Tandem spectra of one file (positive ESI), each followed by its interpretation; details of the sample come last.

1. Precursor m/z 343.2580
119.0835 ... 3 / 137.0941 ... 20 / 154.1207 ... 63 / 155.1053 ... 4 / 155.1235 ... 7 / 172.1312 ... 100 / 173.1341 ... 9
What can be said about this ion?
Ion formula C18H35N2O4+; adduct and structure open. It comes off at 0.9 min.
Assigned peaks: 137.0941: C9H13O+; 154.1207: C9H16NO+; 172.1312: C9H18NO2+

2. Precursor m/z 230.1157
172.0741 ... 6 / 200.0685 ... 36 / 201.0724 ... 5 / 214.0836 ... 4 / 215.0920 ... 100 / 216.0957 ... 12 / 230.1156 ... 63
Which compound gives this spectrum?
Likely formula C14H15NO2 ([M+H]+, ion C14H16NO2+). It comes off at 0.7 min.
Assigned peaks: 172.0741: C11H10NO+ (C3H6O lost); 200.0685: C12H10NO2+ (C2H6 lost); 214.0836: C13H12NO2+ (CH4 lost); 230.1156: C14H16NO2+ (precursor)

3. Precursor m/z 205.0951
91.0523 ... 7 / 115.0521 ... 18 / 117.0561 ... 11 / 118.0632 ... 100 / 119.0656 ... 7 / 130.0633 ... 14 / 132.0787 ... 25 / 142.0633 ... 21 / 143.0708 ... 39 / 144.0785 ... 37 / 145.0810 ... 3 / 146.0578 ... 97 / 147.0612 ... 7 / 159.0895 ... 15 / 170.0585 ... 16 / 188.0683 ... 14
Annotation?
[M+H]+, C11H12N2O2, NC(Cc1c[nH]c2ccccc12)C(=O)O, Tryptophan [level 2]. It comes off at 0.8 min.
Assigned peaks: 91.0523: C7H7+; 115.0521: C9H7+ (C2H6N2O2 lost); 118.0632: C8H8N+ from *c1c[nH]c2ccccc12; 130.0633: C9H8N+ indolylmethyl (quinolinium); 132.0787: C9H10N+ from *Cc1c[nH]c2ccccc12; 142.0633: C10H8N+ (CH5NO2 lost); 144.0785: C10H10N+ (CH3NO2 lost); 146.0578: C9H8NO+ (C2H5NO lost); 159.0895: C10H11N2+ tryptophan immonium; 170.0585: C11H8NO+ (H2O + NH3 lost); 188.0683: C11H10NO2+ (NH3 lost)

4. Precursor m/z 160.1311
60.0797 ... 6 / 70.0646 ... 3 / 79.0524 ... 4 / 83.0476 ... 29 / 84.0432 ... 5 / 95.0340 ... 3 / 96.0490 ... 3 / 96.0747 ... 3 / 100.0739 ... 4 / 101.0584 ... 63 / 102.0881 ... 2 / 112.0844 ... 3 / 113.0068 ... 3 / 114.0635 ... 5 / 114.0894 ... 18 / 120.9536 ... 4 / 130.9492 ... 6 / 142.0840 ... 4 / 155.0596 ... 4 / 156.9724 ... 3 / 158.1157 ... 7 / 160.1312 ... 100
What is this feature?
Ion formula C8H18NO2+; adduct and structure open. It comes off at 0.3 min.
Assigned peaks: 60.0797: C3H10N+; 70.0646: C4H8N+ (C4H10O2 lost); 79.0524: C6H7+ (C2H11NO2 lost); 83.0476: C5H7O+ (C3H11NO lost); 84.0432: C4H6NO+ (C4H12O lost); 100.0739: C5H10NO+ (C3H8O lost); 101.0584: C5H9O2+ (C3H9N lost); 114.0894: C6H12NO+ (C2H6O lost); 160.1312: C8H18NO2+ (precursor)

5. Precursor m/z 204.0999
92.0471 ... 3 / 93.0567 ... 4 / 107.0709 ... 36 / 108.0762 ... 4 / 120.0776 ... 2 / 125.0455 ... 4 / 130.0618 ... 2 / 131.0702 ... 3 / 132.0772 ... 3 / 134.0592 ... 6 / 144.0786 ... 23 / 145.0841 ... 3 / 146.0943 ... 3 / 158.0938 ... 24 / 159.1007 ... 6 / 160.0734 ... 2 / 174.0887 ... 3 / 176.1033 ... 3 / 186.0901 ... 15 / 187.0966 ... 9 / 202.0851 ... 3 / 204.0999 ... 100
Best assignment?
Ion formula C12H14NO2+; adduct and structure open. It comes off at 0.4 min.
Assigned peaks: 134.0592: C8H8NO+ (C4H6O lost); 144.0786: C10H10N+ (C2H4O2 lost); 146.0943: C10H12N+ (C2H2O2 lost); 158.0938: C11H12N+ (CH2O2 lost); 160.0734: C10H10NO+ (C2H4O lost); 174.0887: C11H12NO+ (CH2O lost); 186.0901: C12H12NO+ (H2O lost); 204.0999: C12H14NO2+ (precursor)

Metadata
Organism: Homo sapiens
Acquired on: maXis
Preparation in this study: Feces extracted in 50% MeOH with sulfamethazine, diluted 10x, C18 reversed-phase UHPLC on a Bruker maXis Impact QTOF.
Treatment: no buffer
Clinical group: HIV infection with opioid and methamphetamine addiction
Extract: 50% methanol
Material: feces
Method: C18 RP-UHPLC, Bruker maXis Impact
Title: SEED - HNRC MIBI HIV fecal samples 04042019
Tags: CMI, SEED, HIV, fecal, Human
